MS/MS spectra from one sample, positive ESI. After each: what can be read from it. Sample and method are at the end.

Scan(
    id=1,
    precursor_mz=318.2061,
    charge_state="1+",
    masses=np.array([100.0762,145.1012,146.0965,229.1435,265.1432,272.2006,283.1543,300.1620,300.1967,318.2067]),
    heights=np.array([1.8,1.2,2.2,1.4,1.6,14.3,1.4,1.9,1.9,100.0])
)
Ion formula C19H28NO3+; adduct and structure open. It comes off at 5.0 min.
Peaks: 318.2067 C19H28NO3+ (precursor); 300.1967 C19H26NO2+ loss of H2O; 272.2006 C18H26NO+ loss of CH2O2; 146.0965 C10H12N+ loss of C9H16O3; 145.1012 C11H13+ loss of C8H15NO3; 100.0762 C5H10NO+

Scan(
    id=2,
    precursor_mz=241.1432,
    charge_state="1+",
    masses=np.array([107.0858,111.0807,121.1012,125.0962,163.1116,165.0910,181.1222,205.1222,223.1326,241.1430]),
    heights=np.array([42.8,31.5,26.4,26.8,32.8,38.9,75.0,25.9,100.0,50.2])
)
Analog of 2-((1S)-1-Hydroxypentyl)-4-methoxy-2,3-dihydropyran-6-one (CCCCC(O)C1CC(OC)=CC(=O)O1); mass difference +26.0157, +C2H2. So [M+H]+ of C13H20O4. The scaffold is a hypothesis. It comes off at 5.0 min.
Peaks: 241.1430 C13H21O4+ (precursor); 223.1326 C13H19O3+ loss of H2O; 205.1222 C13H17O2+ loss of 2 H2O; 181.1222 C11H17O2+ loss of C2H4O2; 165.0910 C10H13O2+ loss of C3H8O2; 163.1116 C11H15O+ loss of C2H6O3; 125.0962 C8H13O+ loss of C5H8O3; 111.0807 C7H11O+ loss of C6H10O3; 107.0858 C8H11+ loss of C5H10O4

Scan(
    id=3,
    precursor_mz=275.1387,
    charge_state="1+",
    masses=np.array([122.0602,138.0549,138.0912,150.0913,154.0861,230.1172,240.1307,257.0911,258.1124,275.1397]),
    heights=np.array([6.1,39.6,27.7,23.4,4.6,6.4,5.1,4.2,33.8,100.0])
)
Likely formula C15H18N2O3 ([M+H]+, ion C15H19N2O3+). It comes off at 5.0 min.
Peaks: 275.1397 C15H19N2O3+ (precursor); 258.1124 C15H16NO3+ loss of NH3; 230.1172 C14H16NO2+ loss of CH3NO; 154.0861 C8H12NO2+ loss of C7H7NO; 150.0913 C9H12NO+ loss of C6H7NO2; 138.0912 C8H12NO+ loss of C7H7NO2; 138.0549 C7H8NO2+ loss of C8H11NO; 122.0602 C7H8NO+ loss of C8H11NO2

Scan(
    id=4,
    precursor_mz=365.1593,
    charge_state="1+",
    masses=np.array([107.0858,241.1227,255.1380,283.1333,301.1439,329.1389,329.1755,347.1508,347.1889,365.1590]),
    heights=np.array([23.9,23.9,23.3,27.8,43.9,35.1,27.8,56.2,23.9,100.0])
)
Likely formula C19H24O7 ([M+H]+, ion C19H25O7+). It comes off at 5.1 min.
Peaks: 365.1590 C19H25O7+ (precursor); 347.1508 C19H23O6+ loss of H2O; 329.1389 C19H21O5+ loss of 2 H2O; 301.1439 C18H21O4+ loss of CH2O2 + H2O; 283.1333 C18H19O3+ loss of CH6O4; 255.1380 C17H19O2+ loss of C2H6O5; 241.1227 C16H17O2+ loss of C3H8O5; 107.0858 C8H11+

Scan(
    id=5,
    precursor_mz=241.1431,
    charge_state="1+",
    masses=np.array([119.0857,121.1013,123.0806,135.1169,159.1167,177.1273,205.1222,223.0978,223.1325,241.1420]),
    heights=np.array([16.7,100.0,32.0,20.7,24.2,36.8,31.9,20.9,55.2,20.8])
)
Likely formula C13H20O4 ([M+H]+, ion C13H21O4+). It comes off at 5.1 min.
Peaks: 241.1420 C13H21O4+ (precursor); 223.1325 C13H19O3+ loss of H2O; 205.1222 C13H17O2+ loss of 2 H2O; 177.1273 C12H17O+ loss of CH2O2 + H2O; 159.1167 C12H15+ loss of CH6O4; 135.1169 C10H15+ loss of C3H6O4; 119.0857 C9H11+ loss of C4H10O4

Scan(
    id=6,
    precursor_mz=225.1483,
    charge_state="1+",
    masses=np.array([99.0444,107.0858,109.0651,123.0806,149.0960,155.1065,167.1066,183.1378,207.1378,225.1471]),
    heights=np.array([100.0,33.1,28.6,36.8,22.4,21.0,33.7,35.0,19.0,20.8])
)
Ion formula C13H21O3+; adduct and structure open. It comes off at 5.1 min.
Peaks: 225.1471 C13H21O3+ (precursor); 207.1378 C13H19O2+ loss of H2O; 183.1378 C11H19O2+ loss of C2H2O; 167.1066 C10H15O2+ loss of C3H6O; 155.1065 C9H15O2+ loss of C4H6O; 149.0960 C10H13O+ loss of C3H8O2; 109.0651 C7H9O+ loss of C6H12O2; 107.0858 C8H11+ loss of C5H10O3; 99.0444 C5H7O2+ loss of C8H14O

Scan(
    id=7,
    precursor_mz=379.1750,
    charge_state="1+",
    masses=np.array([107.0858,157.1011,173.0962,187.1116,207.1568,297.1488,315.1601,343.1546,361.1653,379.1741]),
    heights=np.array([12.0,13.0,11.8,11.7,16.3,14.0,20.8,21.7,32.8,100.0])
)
Likely formula C20H26O7 ([M+H]+, ion C20H27O7+). It comes off at 5.2 min.
Peaks: 379.1741 C20H27O7+ (precursor); 361.1653 C20H25O6+ loss of H2O; 343.1546 C20H23O5+ loss of 2 H2O; 315.1601 C19H23O4+ loss of CH2O2 + H2O; 297.1488 C19H21O3+ loss of CH6O4; 187.1116 C13H15O+ loss of C7H12O6; 173.0962 C12H13O+; 157.1011 C12H13+; 107.0858 C8H11+

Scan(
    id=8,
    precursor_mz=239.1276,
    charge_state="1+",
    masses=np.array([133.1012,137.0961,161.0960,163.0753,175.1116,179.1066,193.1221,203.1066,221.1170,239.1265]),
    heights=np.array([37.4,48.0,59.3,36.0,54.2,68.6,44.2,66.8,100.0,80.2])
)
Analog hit: artemisinin | CC1CCC2C(C)C(=O)OC3OC4(C)CCC1C32OO4 | [M+H-H2O]+ | delta -26.0157 | -C2H2. That gives C13H19O4+. The formula is firmer than the structure. It comes off at 5.2 min.
Peaks: 239.1265 C13H19O4+ (precursor); 221.1170 C13H17O3+ loss of H2O; 203.1066 C13H15O2+ loss of 2 H2O; 193.1221 C12H17O2+ loss of CH2O2; 179.1066 C11H15O2+ loss of C2H4O2; 175.1116 C12H15O+ loss of CH2O2 + H2O; 163.0753 C10H11O2+ loss of C3H8O2; 161.0960 C11H13O+ loss of C2H6O3; 137.0961 C9H13O+ loss of C4H6O3

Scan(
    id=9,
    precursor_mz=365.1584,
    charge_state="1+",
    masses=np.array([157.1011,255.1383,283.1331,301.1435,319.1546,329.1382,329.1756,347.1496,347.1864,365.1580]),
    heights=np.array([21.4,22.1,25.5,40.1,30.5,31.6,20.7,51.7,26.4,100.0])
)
Unassigned. It comes off at 5.3 min.

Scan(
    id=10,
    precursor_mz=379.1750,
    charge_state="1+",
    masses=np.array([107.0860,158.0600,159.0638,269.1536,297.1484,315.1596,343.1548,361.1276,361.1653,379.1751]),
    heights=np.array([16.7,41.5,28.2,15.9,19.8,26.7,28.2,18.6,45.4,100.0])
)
Likely formula C20H26O7 ([M+H]+, ion C20H27O7+). It comes off at 5.3 min.
Peaks: 379.1751 C20H27O7+ (precursor); 361.1653 C20H25O6+ loss of H2O; 343.1548 C20H23O5+ loss of 2 H2O; 315.1596 C19H23O4+ loss of CH2O2 + H2O; 297.1484 C19H21O3+ loss of CH6O4; 269.1536 C18H21O2+ loss of C2H6O5; 107.0860 C8H11+

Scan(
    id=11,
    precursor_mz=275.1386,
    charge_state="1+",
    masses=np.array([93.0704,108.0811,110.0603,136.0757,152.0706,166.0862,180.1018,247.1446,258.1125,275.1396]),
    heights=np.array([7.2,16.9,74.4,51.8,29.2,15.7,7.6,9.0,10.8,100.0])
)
Ion formula C15H19N2O3+; adduct and structure open. It comes off at 5.4 min.
Peaks: 275.1396 C15H19N2O3+ (precursor); 258.1125 C15H16NO3+ loss of NH3; 247.1446 C14H19N2O2+ loss of CO; 180.1018 C10H14NO2+ loss of C5H5NO; 166.0862 C9H12NO2+ loss of C6H7NO; 152.0706 C8H10NO2+ loss of C7H9NO; 136.0757 C8H10NO+ loss of C7H9NO2; 110.0603 C6H8NO+ loss of C9H11NO2; 108.0811 C7H10N+ loss of C8H9NO3; 93.0704 C7H9+ loss of C8H10N2O3

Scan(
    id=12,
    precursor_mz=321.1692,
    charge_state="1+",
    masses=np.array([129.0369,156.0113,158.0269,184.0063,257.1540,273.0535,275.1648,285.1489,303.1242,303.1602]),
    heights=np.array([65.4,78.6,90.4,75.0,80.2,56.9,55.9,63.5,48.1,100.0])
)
Ion formula C18H25O5+; adduct and structure open. It comes off at 5.4 min.
Peaks: 303.1602 C18H23O4+ loss of H2O; 285.1489 C18H21O3+ loss of 2 H2O; 275.1648 C17H23O3+ loss of CH2O2; 257.1540 C17H21O2+ loss of CH2O2 + H2O

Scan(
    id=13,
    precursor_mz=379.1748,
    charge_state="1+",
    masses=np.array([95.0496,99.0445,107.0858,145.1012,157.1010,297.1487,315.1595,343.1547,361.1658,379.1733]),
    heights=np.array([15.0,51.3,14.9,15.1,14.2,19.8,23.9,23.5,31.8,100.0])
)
Unknown. It comes off at 5.4 min.

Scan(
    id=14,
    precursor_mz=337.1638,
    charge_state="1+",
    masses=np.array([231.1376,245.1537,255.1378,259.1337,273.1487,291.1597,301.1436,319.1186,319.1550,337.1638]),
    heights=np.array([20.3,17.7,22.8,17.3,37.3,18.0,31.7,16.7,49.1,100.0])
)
Likely formula C18H24O6 ([M+H]+, ion C18H25O6+). It comes off at 5.4 min.
Peaks: 337.1638 C18H25O6+ (precursor); 319.1550 C18H23O5+ loss of H2O; 301.1436 C18H21O4+ loss of 2 H2O; 291.1597 C17H23O4+ loss of CH2O2; 273.1487 C17H21O3+ loss of CH2O2 + H2O; 259.1337 C16H19O3+ loss of C2H6O3; 255.1378 C17H19O2+ loss of CH6O4; 245.1537 C16H21O2+ loss of C2H4O4; 231.1376 C15H19O2+ loss of C3H6O4

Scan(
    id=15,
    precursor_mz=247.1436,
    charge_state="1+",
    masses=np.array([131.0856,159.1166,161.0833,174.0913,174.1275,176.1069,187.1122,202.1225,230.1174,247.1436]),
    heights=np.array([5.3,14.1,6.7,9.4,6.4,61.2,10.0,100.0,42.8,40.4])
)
Ion formula C14H19N2O2+; adduct and structure open. It comes off at 5.5 min.
Peaks: 247.1436 C14H19N2O2+ (precursor); 230.1174 C14H16NO2+ loss of NH3; 202.1225 C13H16NO+ loss of CH3NO; 187.1122 C13H15O+ loss of CH4N2O; 176.1069 C11H14NO+ loss of C3H5NO; 174.1275 C12H16N+ loss of C2H3NO2; 174.0913 C11H12NO+ loss of C3H7NO; 159.1166 C12H15+ loss of C2H4N2O2; 131.0856 C10H11+ loss of C4H8N2O2

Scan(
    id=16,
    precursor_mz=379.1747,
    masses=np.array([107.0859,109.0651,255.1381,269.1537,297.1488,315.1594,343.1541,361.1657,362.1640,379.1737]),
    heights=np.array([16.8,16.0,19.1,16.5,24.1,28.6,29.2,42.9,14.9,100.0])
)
Unknown. It comes off at 5.5 min.

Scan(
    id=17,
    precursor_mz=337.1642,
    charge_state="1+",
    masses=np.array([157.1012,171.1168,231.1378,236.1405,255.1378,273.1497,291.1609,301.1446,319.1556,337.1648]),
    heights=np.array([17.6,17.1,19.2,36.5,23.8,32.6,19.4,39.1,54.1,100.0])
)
Likely formula C18H24O6 ([M+H]+, ion C18H25O6+). It comes off at 5.5 min.
Peaks: 337.1648 C18H25O6+ (precursor); 319.1556 C18H23O5+ loss of H2O; 301.1446 C18H21O4+ loss of 2 H2O; 273.1497 C17H21O3+ loss of CH2O2 + H2O; 255.1378 C17H19O2+ loss of CH6O4; 236.1405 C14H20O3+•; 231.1378 C15H19O2+ loss of C3H6O4; 171.1168 C13H15+ loss of C5H10O6; 157.1012 C12H13+ loss of C6H12O6

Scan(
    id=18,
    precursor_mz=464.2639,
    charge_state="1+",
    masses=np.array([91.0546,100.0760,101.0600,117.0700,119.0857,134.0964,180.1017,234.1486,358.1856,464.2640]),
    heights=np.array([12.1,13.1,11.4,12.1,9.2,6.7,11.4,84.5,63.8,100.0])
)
Ion formula C25H38NO7+; adduct and structure open. It comes off at 5.6 min.
Peaks: 464.2640 C25H38NO7+ (precursor); 234.1486 C14H20NO2+; 180.1017 C10H14NO2+; 134.0964 C9H12N+; 119.0857 C9H11+; 117.0700 C9H9+; 101.0600 C5H9O2+; 100.0760 C5H10NO+; 91.0546 C7H7+

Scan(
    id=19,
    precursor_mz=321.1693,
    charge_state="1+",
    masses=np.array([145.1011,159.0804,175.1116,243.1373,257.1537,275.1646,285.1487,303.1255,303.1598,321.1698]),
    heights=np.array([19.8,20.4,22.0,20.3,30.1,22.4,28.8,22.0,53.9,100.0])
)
Ion formula C18H25O5+; adduct and structure open. It comes off at 5.6 min.
Peaks: 321.1698 C18H25O5+ (precursor); 303.1598 C18H23O4+ loss of H2O; 285.1487 C18H21O3+ loss of 2 H2O; 275.1646 C17H23O3+ loss of CH2O2; 257.1537 C17H21O2+ loss of CH2O2 + H2O; 175.1116 C12H15O+ loss of C6H10O4; 159.0804 C11H11O+ loss of C7H14O4; 145.1011 C11H13+ loss of C7H12O5

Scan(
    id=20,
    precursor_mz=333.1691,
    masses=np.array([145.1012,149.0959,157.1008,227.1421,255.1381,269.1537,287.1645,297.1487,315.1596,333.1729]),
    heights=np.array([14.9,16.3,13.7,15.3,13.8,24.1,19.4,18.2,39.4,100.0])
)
Not annotated. It comes off at 5.7 min.

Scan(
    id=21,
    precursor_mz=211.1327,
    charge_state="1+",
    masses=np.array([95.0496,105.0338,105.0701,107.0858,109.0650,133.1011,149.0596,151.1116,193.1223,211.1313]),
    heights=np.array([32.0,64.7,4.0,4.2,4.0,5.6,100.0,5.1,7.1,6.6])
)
Ion formula C12H19O3+; adduct and structure open. It comes off at 5.7 min.
Peaks: 211.1313 C12H19O3+ (precursor); 193.1223 C12H17O2+ loss of H2O; 151.1116 C10H15O+ loss of C2H4O2; 149.0596 C9H9O2+ loss of C3H10O; 109.0650 C7H9O+ loss of C5H10O2; 107.0858 C8H11+ loss of C4H8O3; 105.0701 C8H9+ loss of C4H10O3; 105.0338 C7H5O+ loss of C5H14O2; 95.0496 C6H7O+ loss of C6H12O2

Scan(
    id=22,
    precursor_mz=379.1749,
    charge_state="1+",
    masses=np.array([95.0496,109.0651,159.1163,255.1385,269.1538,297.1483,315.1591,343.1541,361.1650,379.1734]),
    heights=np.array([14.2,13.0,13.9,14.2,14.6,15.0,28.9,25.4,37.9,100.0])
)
Unknown. It comes off at 5.8 min.

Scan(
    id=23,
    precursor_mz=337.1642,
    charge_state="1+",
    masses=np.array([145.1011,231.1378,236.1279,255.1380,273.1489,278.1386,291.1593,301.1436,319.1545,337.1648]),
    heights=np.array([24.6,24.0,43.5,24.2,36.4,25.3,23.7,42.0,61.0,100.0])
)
Likely formula C18H24O6 ([M+H]+, ion C18H25O6+). It comes off at 5.8 min.
Peaks: 337.1648 C18H25O6+ (precursor); 319.1545 C18H23O5+ loss of H2O; 301.1436 C18H21O4+ loss of 2 H2O; 291.1593 C17H23O4+ loss of CH2O2; 273.1489 C17H21O3+ loss of CH2O2 + H2O; 255.1380 C17H19O2+ loss of CH6O4; 231.1378 C15H19O2+ loss of C3H6O4; 145.1011 C11H13+ loss of C7H12O6

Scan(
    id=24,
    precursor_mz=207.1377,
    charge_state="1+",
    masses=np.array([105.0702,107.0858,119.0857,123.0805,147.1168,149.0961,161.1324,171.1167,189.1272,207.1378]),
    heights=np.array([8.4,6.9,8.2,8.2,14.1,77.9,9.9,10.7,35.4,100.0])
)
Likely formula C13H18O2 ([M+H]+, ion C13H19O2+). It comes off at 5.8 min.
Ranked candidates for C13H18O2 [M+H]+: 4-Oxo-b-ionone, CC(=O)C=CC1=C(C)C(=O)CCC1(C)C, p=0.07; CC1=CCC2(O1)C(C)=CC(=O)CC2(C)C, p=0.06; 3,5,5-trimethyl-4-[(E)-3-oxobut-1-enyl]cyclohex-3-en-1-one, CC(=O)C=CC1=C(C)CC(=O)CC1(C)C, p=0.05; none of these, p=0.82
Peaks: 207.1378 C13H19O2+ (precursor); 189.1272 C13H17O+ loss of H2O; 171.1167 C13H15+ loss of 2 H2O; 161.1324 C12H17+ loss of CH2O2; 149.0961 C10H13O+ loss of C3H6O; 147.1168 C11H15+ loss of C2H4O2; 119.0857 C9H11+ loss of C4H8O2; 107.0858 C8H11+ loss of C5H8O2; 105.0702 C8H9+ loss of C5H10O2

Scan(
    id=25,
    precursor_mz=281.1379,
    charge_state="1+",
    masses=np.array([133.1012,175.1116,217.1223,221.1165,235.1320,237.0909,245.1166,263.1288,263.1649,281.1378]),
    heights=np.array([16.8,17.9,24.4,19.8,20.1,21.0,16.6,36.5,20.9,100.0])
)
Ion formula C15H21O5+; adduct and structure open. It comes off at 5.8 min.
Peaks: 281.1378 C15H21O5+ (precursor); 263.1288 C15H19O4+ loss of H2O; 217.1223 C14H17O2+ loss of CH2O2 + H2O; 175.1116 C12H15O+ loss of C3H6O4

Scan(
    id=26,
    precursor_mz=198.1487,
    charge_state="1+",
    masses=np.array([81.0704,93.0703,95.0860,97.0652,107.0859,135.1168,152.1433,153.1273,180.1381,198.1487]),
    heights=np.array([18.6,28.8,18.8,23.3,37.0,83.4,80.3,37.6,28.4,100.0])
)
Ion formula C11H20NO2+; adduct and structure open. It comes off at 5.8 min.
Peaks: 198.1487 C11H20NO2+ (precursor); 180.1381 C11H18NO+ loss of H2O; 153.1273 C10H17O+ loss of CH3NO; 152.1433 C10H18N+ loss of CH2O2; 135.1168 C10H15+ loss of CH5NO2; 107.0859 C8H11+ loss of C3H9NO2; 97.0652 C6H9O+ loss of C5H11NO; 95.0860 C7H11+ loss of C4H9NO2; 93.0703 C7H9+ loss of C4H11NO2; 81.0704 C6H9+ loss of C5H11NO2

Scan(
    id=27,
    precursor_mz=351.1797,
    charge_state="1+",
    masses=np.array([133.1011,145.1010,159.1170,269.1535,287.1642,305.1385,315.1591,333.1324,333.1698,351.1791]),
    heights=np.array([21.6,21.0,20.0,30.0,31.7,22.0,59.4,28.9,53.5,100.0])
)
Ion formula C19H27O6+; adduct and structure open. It comes off at 5.9 min.
Peaks: 351.1791 C19H27O6+ (precursor); 333.1698 C19H25O5+ loss of H2O; 315.1591 C19H23O4+ loss of 2 H2O; 305.1385 C17H21O5+ loss of C2H6O; 287.1642 C18H23O3+ loss of CH2O2 + H2O; 269.1535 C18H21O2+ loss of CH6O4; 159.1170 C12H15+ loss of C7H12O6; 145.1010 C11H13+

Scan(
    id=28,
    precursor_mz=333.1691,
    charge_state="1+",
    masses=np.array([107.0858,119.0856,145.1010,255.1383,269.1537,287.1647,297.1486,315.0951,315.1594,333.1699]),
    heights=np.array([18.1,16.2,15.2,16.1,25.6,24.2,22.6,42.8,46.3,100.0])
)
Ion formula C19H25O5+; adduct and structure open. It comes off at 5.9 min.
Peaks: 333.1699 C19H25O5+ (precursor); 315.1594 C19H23O4+ loss of H2O; 297.1486 C19H21O3+ loss of 2 H2O; 287.1647 C18H23O3+ loss of CH2O2; 269.1537 C18H21O2+ loss of CH2O2 + H2O; 255.1383 C17H19O2+ loss of C2H6O3; 145.1010 C11H13+ loss of C8H12O5; 119.0856 C9H11+; 107.0858 C8H11+

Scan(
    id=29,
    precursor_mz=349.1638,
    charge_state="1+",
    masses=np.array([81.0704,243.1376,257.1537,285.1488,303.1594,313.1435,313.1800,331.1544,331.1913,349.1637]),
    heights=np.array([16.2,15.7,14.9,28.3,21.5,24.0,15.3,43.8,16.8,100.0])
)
Likely formula C19H24O6 ([M+H]+, ion C19H25O6+). It comes off at 5.9 min.
Peaks: 349.1637 C19H25O6+ (precursor); 331.1544 C19H23O5+ loss of H2O; 313.1435 C19H21O4+ loss of 2 H2O; 303.1594 C18H23O4+ loss of CH2O2; 285.1488 C18H21O3+ loss of CH2O2 + H2O; 257.1537 C17H21O2+ loss of C2H4O4; 243.1376 C16H19O2+ loss of C3H6O4; 81.0704 C6H9+

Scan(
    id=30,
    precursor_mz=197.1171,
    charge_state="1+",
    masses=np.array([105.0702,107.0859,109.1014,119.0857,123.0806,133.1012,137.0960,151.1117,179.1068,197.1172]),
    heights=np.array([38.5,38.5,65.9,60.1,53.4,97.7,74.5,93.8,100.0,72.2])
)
Ion formula C11H17O3+; adduct and structure open. It comes off at 5.9 min.
Peaks: 197.1172 C11H17O3+ (precursor); 179.1068 C11H15O2+ loss of H2O; 151.1117 C10H15O+ loss of CH2O2; 137.0960 C9H13O+ loss of C2H4O2; 119.0857 C9H11+ loss of C2H6O3; 109.1014 C8H13+ loss of C3H4O3; 107.0859 C8H11+ loss of C3H6O3; 105.0702 C8H9+ loss of C3H8O3

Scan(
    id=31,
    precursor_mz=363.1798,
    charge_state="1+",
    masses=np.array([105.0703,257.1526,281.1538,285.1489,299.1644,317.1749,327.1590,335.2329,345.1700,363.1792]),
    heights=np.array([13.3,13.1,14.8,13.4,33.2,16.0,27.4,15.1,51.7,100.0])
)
Likely formula C20H26O6 ([M+H]+, ion C20H27O6+). It comes off at 5.9 min.
Peaks: 363.1792 C20H27O6+ (precursor); 345.1700 C20H25O5+ loss of H2O; 327.1590 C20H23O4+ loss of 2 H2O; 317.1749 C19H25O4+ loss of CH2O2; 299.1644 C19H23O3+ loss of CH2O2 + H2O; 285.1489 C18H21O3+ loss of C2H6O3; 281.1538 C19H21O2+ loss of CH6O4; 105.0703 C8H9+

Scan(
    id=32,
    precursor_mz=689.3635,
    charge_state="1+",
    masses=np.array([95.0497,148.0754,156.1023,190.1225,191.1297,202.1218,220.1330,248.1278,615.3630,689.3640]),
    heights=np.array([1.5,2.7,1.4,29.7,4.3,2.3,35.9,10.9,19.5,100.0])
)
No annotation. It comes off at 5.9 min.

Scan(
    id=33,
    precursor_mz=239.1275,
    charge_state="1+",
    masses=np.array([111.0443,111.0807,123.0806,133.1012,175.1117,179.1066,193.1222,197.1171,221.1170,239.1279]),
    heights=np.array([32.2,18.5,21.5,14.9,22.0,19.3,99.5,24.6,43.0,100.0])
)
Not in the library, but it fragments like Methyl jasmonate (CCC=CCC1C(=O)CCC1CC(=O)OC) offset by +13.9793 = +O -H2. Ion C13H19O4+, neutral C13H18O4. Treat the relationship as a lead only. It comes off at 6.0 min.
Peaks: 239.1279 C13H19O4+ (precursor); 221.1170 C13H17O3+ loss of H2O; 193.1222 C12H17O2+ loss of CH2O2; 179.1066 C11H15O2+ loss of C2H4O2; 175.1117 C12H15O+ loss of CH2O2 + H2O; 111.0807 C7H11O+ loss of C6H8O3; 111.0443 C6H7O2+ loss of C7H12O2

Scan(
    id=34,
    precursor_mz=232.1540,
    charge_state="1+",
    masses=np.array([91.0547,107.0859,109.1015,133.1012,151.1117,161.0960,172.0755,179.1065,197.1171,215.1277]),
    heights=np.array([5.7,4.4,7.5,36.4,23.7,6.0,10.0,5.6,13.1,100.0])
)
Ion formula C11H22NO4+; adduct and structure open. It comes off at 6.0 min.
Peaks: 215.1277 C11H19O4+ loss of NH3; 197.1171 C11H17O3+ loss of H2O + NH3; 179.1065 C11H15O2+ loss of 2 H2O + NH3; 161.0960 C11H13O+ loss of H9NO3; 151.1117 C10H15O+ loss of CH7NO3; 109.1015 C8H13+ loss of C3H9NO4; 107.0859 C8H11+ loss of C3H11NO4; 91.0547 C7H7+ loss of C4H15NO4

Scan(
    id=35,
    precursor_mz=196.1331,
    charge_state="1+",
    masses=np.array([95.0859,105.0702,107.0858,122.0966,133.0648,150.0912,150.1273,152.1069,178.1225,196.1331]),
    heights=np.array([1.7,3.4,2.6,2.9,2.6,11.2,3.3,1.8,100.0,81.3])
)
Ion formula C11H18NO2+; adduct and structure open. It comes off at 6.0 min.
Peaks: 196.1331 C11H18NO2+ (precursor); 178.1225 C11H16NO+ loss of H2O; 150.0912 C9H12NO+ loss of C2H6O

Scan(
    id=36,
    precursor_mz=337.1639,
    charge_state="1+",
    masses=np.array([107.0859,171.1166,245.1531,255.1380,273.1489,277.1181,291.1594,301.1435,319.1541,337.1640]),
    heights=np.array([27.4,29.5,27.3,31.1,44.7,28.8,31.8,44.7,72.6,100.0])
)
Ion formula C18H25O6+; adduct and structure open. It comes off at 6.1 min.
Peaks: 337.1640 C18H25O6+ (precursor); 319.1541 C18H23O5+ loss of H2O; 301.1435 C18H21O4+ loss of 2 H2O; 291.1594 C17H23O4+ loss of CH2O2; 273.1489 C17H21O3+ loss of CH2O2 + H2O; 255.1380 C17H19O2+ loss of CH6O4; 171.1166 C13H15+ loss of C5H10O6; 107.0859 C8H11+

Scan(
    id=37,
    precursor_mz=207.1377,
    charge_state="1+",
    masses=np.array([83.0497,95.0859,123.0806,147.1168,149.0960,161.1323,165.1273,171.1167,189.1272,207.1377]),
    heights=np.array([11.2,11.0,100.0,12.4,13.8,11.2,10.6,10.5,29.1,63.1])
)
Ion formula C13H19O2+; adduct and structure open. It comes off at 6.1 min.
Ranked candidates for C13H18O2 [M+H]+: 4-Oxo-b-ionone, CC(=O)C=CC1=C(C)C(=O)CCC1(C)C, p=0.08; 3,5,5-trimethyl-4-[(E)-3-oxobut-1-enyl]cyclohex-2-en-1-one, CC(=O)C=CC1C(C)=CC(=O)CC1(C)C, p=0.05; CC1=CCC2(O1)C(C)=CC(=O)CC2(C)C, p=0.05; none of these, p=0.82
Peaks: 207.1377 C13H19O2+ (precursor); 189.1272 C13H17O+ loss of H2O; 171.1167 C13H15+ loss of 2 H2O; 165.1273 C11H17O+ loss of C2H2O; 161.1323 C12H17+ loss of CH2O2; 149.0960 C10H13O+ loss of C3H6O; 147.1168 C11H15+ loss of C2H4O2; 95.0859 C7H11+ loss of C6H8O2; 83.0497 C5H7O+ loss of C8H12O

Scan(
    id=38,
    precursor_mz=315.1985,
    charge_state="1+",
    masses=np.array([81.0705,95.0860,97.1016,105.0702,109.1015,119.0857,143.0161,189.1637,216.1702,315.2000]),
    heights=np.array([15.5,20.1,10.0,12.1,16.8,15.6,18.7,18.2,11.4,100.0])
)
Precursor ion composition C17H31O3S+; no structure assigned. It comes off at 6.2 min.
Peaks: 315.2000 C17H31O3S+ (precursor); 189.1637 C14H21+ loss of C3H10O3S; 143.0161 C6H7O2S+ loss of C11H24O; 119.0857 C9H11+ loss of C8H20O3S; 109.1015 C8H13+; 105.0702 C8H9+; 97.1016 C7H13+; 95.0860 C7H11+; 81.0705 C6H9+

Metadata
Source given for the study: environmental samples
Instrument: Q Exactive
Study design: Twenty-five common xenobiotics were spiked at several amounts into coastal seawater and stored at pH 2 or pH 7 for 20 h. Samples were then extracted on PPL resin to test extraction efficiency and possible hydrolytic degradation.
This injection: dose: 0 ng; time: 20 h; setting: coastal seawater pier; storage ph: 7; treatment: xenobiotic mix spike; material: seawater extracted on PPL resin
Study: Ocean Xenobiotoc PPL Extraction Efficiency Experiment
